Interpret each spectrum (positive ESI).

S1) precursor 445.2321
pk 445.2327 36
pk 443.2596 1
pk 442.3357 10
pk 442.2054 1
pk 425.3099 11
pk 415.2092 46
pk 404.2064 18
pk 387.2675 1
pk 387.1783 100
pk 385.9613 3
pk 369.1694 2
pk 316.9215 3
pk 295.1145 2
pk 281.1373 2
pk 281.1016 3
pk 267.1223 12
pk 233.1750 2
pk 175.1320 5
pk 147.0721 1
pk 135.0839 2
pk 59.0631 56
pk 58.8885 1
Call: Composition C24H33N2O6+; not identified further. Another ion of the same compound would help confirm this. Retention 0.5 min.
Assigned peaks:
175.1320 C9H19O3+
267.1223 C14H19O5+
387.1783 C22H27O6+ (C2H6N2 lost)
404.2064 C22H30NO6+ (C2H3N lost)
445.2327 C24H33N2O6+ precursor

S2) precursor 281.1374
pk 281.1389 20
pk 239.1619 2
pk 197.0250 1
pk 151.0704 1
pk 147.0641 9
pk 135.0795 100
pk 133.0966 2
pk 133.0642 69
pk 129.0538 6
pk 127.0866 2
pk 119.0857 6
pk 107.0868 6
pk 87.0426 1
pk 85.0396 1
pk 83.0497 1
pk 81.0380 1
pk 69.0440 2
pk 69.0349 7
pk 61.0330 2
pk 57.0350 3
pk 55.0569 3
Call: Composition C15H21O5+; not identified further. Retention 0.7 min.
Assigned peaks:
119.0857 C9H11+
129.0538 C6H9O3+
133.0642 C9H9O+
135.0795 C9H11O+
147.0641 C6H11O4+
281.1389 C15H21O5+ precursor

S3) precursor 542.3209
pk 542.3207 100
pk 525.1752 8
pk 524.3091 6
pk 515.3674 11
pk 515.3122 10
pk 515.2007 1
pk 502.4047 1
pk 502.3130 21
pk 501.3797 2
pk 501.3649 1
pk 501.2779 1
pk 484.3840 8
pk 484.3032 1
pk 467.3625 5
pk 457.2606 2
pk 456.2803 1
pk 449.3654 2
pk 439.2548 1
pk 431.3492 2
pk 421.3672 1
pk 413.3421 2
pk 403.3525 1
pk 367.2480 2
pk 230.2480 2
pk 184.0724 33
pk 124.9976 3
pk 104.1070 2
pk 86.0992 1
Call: LPC 20:5, C28H48NO7P, [M+H]+; lysophosphatidylcholine by its class-specific fragments. Retention 1.1 min.
Assigned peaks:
104.1070 C5H14NO+
184.0724 C5H15NO4P+
230.2480 C14H32NO+
515.3122 C27H48O7P+ (HCN lost)
542.3207 C28H49NO7P+ precursor

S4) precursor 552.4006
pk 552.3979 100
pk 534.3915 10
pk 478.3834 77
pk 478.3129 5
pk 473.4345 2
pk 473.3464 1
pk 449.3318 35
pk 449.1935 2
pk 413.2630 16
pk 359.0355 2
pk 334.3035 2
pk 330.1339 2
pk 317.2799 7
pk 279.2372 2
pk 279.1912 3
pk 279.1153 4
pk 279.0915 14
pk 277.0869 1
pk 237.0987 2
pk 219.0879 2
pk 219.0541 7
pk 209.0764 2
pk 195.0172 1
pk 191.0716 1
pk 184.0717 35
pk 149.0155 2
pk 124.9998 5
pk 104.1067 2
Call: Lipid: LPC 20:0 (C28H58NO7P, [M+H]+). Retention 3.5 min.
Assigned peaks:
124.9998 C2H6O4P+
184.0717 C9H12O4+•
534.3915 C28H57NO6P+ (H2O lost)
552.3979 C28H59NO7P+ precursor

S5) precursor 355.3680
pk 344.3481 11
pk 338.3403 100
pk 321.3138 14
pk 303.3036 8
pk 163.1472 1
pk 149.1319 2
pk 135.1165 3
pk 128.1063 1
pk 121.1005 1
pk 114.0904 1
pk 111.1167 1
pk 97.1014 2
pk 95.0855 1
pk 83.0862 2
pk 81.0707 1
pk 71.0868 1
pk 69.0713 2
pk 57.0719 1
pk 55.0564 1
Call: Tentative composition C22H47N2O+. Retention 4.5 min.
Assigned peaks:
338.3403 C22H44NO+ (NH3 lost)

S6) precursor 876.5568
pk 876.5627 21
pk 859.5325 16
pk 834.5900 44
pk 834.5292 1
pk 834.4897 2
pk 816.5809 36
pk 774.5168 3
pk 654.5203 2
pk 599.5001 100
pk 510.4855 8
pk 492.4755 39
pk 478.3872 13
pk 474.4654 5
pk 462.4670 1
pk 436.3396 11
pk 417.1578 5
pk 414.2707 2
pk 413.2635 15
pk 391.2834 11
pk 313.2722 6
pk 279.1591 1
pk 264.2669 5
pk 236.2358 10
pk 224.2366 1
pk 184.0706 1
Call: Composition C45H83NO13P+; not identified further. Retention 5.2 min.
Assigned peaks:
236.2358 C16H30N+
264.2669 C18H34N+
313.2722 C19H37O3+
391.2834 C24H39O4+
413.2635 C19H42O7P+
436.3396 C26H46NO4+
474.4654 C32H60NO+
478.3872 C29H52NO4+
492.4755 C32H62NO2+
510.4855 C32H64NO3+
599.5001 C39H67O4+
859.5325 C45H80O13P+ (NH3 lost)
876.5627 C45H83NO13P+ precursor

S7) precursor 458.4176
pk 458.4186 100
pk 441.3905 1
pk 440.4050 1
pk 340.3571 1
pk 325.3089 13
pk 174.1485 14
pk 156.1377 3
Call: Composition C27H56NO4+; not identified further. Likely class: Fatty Acyls. Retention 5.3 min.
Assigned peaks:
156.1377 C9H18NO+
174.1485 C9H20NO2+
325.3089 C21H41O2+
340.3571 C22H46NO+
441.3905 C27H53O4+ (NH3 lost)
458.4186 C27H56NO4+ precursor

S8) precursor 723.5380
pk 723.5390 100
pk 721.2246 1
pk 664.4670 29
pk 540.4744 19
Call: Likely formula C39H77N2O6P ([M+Na]+, ion C39H77N2NaO6P+). Retention 5.4 min.
Assigned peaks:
664.4670 C36H68NNaO6P+ (C3H9N lost)
723.5390 C39H77N2NaO6P+ precursor

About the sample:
Species: Homo sapiens
Material: plasma
Title: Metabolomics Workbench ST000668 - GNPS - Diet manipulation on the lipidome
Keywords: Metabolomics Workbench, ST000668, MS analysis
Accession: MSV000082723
